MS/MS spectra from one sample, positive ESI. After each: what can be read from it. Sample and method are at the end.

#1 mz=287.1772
69.0695:32[C5H9+] 88.0392:20[C3H6NO2+] 130.0645:15[C9H8N+] 132.0799:12[C9H10N+] 154.0657:25 156.0806:33[C11H10N+] 158.0961:35[C11H12N+] 170.0949:22[C12H12N+] 194.0986:20 196.1119:62[C14H14N+ (C3H9NO2 lost)] 200.0694:21[C12H10NO2+ (C5H13N lost)] 200.1425:100[C14H18N+ (C3H5NO2 lost)] 256.1319:20[C16H18NO2+ (CH5N lost)] 270.0390:17
What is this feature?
Ion C17H23N2O2+, likely [M+H]+ of C17H22N2O2; structure open. Retention time: 4.2 min.
Chance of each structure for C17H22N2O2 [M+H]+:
  CNC(Cc1c[nH]c2cccc(CC=C(C)C)c12)C(=O)O: 0.27
  CC(C)=CCC12CC(C(=O)O)N(C)C1Nc1ccccc12 (in silico): 0.05
  other: 0.68

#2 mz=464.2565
134.0968:6 138.1266:10[C9H16N+] 147.1030:5[C10H13N+•] 152.0944:6[C8H12N2O+•] 152.1416:4[C10H18N+] 162.1269:22[C11H16N+] 174.1264:7[C12H16N+] 175.1348:4[C12H17N+•] 244.0974:3[C17H12N2+•] 353.1864:5[C26H25O+] 405.2164:21[C25H29N2O3+ (C2H5NO lost)] 419.2332:4 436.2606:6 464.2548:100[C27H34N3O4+ precursor]
Best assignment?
Ion C27H34N3O4+, likely [M+H]+ of C27H33N3O4; structure open. Retention time: 4.3 min.
Chance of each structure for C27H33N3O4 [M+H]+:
  Paraherquamide b, CN1C(=O)C23CCCN2CC12CC1(C(=O)Nc4c1ccc1c4OC=CC(C)(C)O1)C(C)(C)C2C3: 0.29
  C=C1COc2ccc3c(c2OC1)NC(=O)C31CC23CN4CCCCC4(CC2C1(C)C)C(=O)N3C: 0.04
  other: 0.67

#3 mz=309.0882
166.0659:8 167.0717:6 177.0560:6 180.0805:32[C13H10N+] 204.0673:18[C14H8N2+•] 205.0755:39[C14H9N2+] 206.0831:100[C14H10N2+•] 207.0905:31[C14H11N2+] 216.0675:8 217.0753:22[C15H9N2+ (C2H4O4 lost)] 221.0709:7[C14H9N2O+ (C3H4O3 lost)] 232.0628:6 234.0773:15[C15H10N2O+•] 263.0808:22[C16H11N2O2+ (CH2O2 lost)]
Which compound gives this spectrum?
Ion C17H13N2O4+, likely [M+H]+ of C17H12N2O4; structure open. Retention time: 4.3 min.
Chance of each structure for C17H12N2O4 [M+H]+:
  Flazin, O=C(O)c1cc2c([nH]c3ccccc32)c(-c2ccc(CO)o2)n1: 0.47
  O=C1c2ccncc2-c2[nH]c(=O)c3cc(CO)c(CO)cc3c21: 0.08
  O=C1c2ncccc2-c2[nH]c(=O)c3cc(CO)c(CO)cc3c21: 0.07
  O=C1c2cnccc2-c2[nH]c(=O)c3cc(CO)c(CO)cc3c21: 0.06
  Cc1c(C(=O)O)cc2n(c1=O)C(O)c1cc3ccccc3nc1-2 (in silico): 0.03
  other: 0.29

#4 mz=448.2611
134.0947:7[C9H12N+] 138.1259:2[C9H16N+] 147.1026:9[C10H13N+•] 162.1271:14[C11H16N+] 174.1284:6 199.0617:2 228.1014:6[C14H14NO2+] 283.1430:5[C17H19N2O2+] 337.1901:4[C21H25N2O2+] 347.2109:4[C23H27N2O+] 389.2213:24[C25H29N2O2+ (C2H5NO lost)] 390.2162:4[C24H28N3O2+ (C3H6O lost)] 420.2654:3 448.2588:100[C27H34N3O3+ precursor]
Annotation?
Ion C27H34N3O3+, likely [M+H]+ of C27H33N3O3; structure open. Retention time: 4.3 min.

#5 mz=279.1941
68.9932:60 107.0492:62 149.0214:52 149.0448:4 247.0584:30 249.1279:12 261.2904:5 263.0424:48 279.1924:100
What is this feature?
No confident match or formula. Retention time: 4.3 min.

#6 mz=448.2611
134.0959:6[C9H12N+] 138.1266:3[C9H16N+] 147.1029:8[C10H13N+•] 160.1113:3[C11H14N+] 162.1270:18[C11H16N+] 174.1266:7[C12H16N+] 228.1013:4[C14H14NO2+] 252.1022:5 337.1916:7[C26H25+] 347.2097:5[C23H27N2O+] 389.2223:28[C25H29N2O2+ (C2H5NO lost)] 390.2201:5 420.2635:4[C26H34N3O2+ (CO lost)] 448.2595:100[C27H34N3O3+ precursor]
What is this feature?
Ion C27H34N3O3+, likely [M+H]+ of C27H33N3O3; structure open. Retention time: 4.3 min.

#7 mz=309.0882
55.0164:14 179.0595:7[C12H7N2+] 180.0807:19[C13H10N+] 190.0654:15 204.0673:34[C14H8N2+•] 205.0756:36[C14H9N2+] 206.0828:100[C14H10N2+•] 207.0905:19[C14H11N2+] 208.0751:7[C14H10NO+] 216.0680:8 217.0755:12[C15H9N2+ (C2H4O4 lost)] 234.0781:10[C15H10N2O+•] 235.0861:16[C15H11N2O+ (C2H2O3 lost)] 263.0818:9
Which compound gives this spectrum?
Ion C17H13N2O4+, likely [M+H]+ of C17H12N2O4; structure open. Retention time: 4.3 min.
Chance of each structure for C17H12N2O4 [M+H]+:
  Flazin, O=C(O)c1cc2c([nH]c3ccccc32)c(-c2ccc(CO)o2)n1: 0.47
  O=C1c2ccncc2-c2[nH]c(=O)c3cc(CO)c(CO)cc3c21: 0.08
  O=C1c2ncccc2-c2[nH]c(=O)c3cc(CO)c(CO)cc3c21: 0.07
  O=C1c2cnccc2-c2[nH]c(=O)c3cc(CO)c(CO)cc3c21: 0.06
  Cc1c(C(=O)O)cc2n(c1=O)C(O)c1cc3ccccc3nc1-2 (in silico): 0.03
  other: 0.29

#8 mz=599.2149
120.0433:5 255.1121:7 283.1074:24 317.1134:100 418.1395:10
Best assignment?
Not annotated. Retention time: 4.3 min.

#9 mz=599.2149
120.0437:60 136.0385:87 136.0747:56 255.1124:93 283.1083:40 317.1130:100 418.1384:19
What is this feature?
Not annotated. Retention time: 4.3 min.

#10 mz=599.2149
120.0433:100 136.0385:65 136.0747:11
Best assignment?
No confident match or formula. Retention time: 4.4 min.

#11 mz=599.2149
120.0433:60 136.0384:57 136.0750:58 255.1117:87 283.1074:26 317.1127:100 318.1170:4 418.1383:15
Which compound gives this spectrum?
Unassigned. Retention time: 4.4 min.

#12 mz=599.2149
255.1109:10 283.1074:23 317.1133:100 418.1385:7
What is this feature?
Unknown. Retention time: 4.4 min.

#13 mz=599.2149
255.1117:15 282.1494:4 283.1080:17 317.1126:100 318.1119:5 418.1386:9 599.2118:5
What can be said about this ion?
Unassigned. Retention time: 4.4 min.

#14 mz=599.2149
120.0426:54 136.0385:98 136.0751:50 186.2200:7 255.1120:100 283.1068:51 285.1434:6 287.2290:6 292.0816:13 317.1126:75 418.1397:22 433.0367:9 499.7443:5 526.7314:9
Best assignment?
Not annotated. Retention time: 4.4 min.

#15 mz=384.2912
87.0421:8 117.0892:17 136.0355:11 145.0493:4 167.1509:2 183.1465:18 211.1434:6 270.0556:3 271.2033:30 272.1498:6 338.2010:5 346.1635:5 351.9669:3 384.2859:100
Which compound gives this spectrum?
No annotation. Retention time: 4.4 min.

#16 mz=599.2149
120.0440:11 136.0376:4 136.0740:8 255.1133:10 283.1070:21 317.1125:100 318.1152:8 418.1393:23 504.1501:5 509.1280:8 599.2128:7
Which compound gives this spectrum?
No annotation. Retention time: 4.4 min.

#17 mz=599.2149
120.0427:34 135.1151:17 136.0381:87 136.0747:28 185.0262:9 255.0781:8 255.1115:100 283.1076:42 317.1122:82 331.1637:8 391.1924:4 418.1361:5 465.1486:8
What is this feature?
Unassigned. Retention time: 4.4 min.

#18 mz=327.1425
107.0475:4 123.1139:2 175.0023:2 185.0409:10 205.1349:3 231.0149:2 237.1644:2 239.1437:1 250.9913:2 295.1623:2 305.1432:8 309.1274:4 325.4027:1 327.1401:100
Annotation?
No confident match or formula. Retention time: 4.5 min.

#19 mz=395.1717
171.0788:40[C12H11O+] 181.1009:45[C14H13+] 183.1174:54 197.1309:34[C15H17+] 225.1277:36 227.1423:30[C16H19O+] 239.1063:40 241.1214:56[C16H17O2+] 243.1359:42[C16H19O2+] 253.1217:100[C17H17O2+] 271.1321:30[C17H19O3+] 285.1480:30[C18H21O3+] 299.1281:42 331.1519:45[C19H23O5+ (CH2O2 + H2O lost)]
Annotation?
Ion C20H27O8+, likely [M+H]+ of C20H26O8; structure open. Retention time: 4.5 min.
Chance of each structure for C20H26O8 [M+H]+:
  C=C1CC2OC(=O)C(C)C2C(CC(=O)O)(C(=O)OC)C1CCC(C)=CC(=O)O: 0.21
  Penicichrysogene A, C=C1CC2OC(=O)C(C)C2C(CC(=O)O)(C(=O)O)C1CCC(C)=CC(=O)OC: 0.04
  other: 0.75

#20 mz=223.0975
159.0428:5[C10H7O2+ (C2H8O2 lost)] 176.0463:100[C10H8O3+•] 177.0544:41[C10H9O3+ (C2H6O lost)] 205.0858:59[C12H13O3+ (H2O lost)] 223.0951:5[C12H15O4+ precursor]
What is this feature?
Ion C12H15O4+, likely [M+H]+ of C12H14O4; structure open. Retention time: 4.5 min.

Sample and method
Sample origin: Aspergillus parvulus
Instrument: 6545 Q-TOF LC/MS
Strain: IBT 22039
Setting: agar plate screening
Medium: malt extract autolysate agar (Oxoid)
Study: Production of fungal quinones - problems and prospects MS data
